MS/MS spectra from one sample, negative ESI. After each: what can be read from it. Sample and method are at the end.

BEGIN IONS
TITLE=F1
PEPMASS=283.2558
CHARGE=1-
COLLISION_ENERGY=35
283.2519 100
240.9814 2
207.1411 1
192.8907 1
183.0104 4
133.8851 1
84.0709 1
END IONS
No annotation. Elutes at 11.2 min.

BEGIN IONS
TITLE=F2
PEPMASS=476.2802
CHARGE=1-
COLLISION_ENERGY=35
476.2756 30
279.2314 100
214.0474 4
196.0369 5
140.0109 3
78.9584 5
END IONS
Lipid: LPE 18:2 (C23H44NO7P, [M-H]-). Elutes at 11.2 min.
Assigned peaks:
  78.9584 O3P-
  196.0369 C5H11NO5P-
  279.2314 C18H31O2-
  476.2756 C23H43NO7P- (precursor)

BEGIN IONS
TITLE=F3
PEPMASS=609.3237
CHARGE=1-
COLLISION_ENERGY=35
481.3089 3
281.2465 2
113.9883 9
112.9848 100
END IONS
Unassigned. Elutes at 11.2 min.

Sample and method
Species: Homo sapiens
Mass spectrometer: Thermo Fusion Tribrid Orbitrap
Treatment: none (non-IBD control)
Material: colon biopsy
Clinical group: non-IBD control
Sample: chromatography: Reversed phase; ACQUITY UPLC CSH C18 (100 x 1 mm, 1.7 um); sample source: Biopsy; factor: Control
Dataset: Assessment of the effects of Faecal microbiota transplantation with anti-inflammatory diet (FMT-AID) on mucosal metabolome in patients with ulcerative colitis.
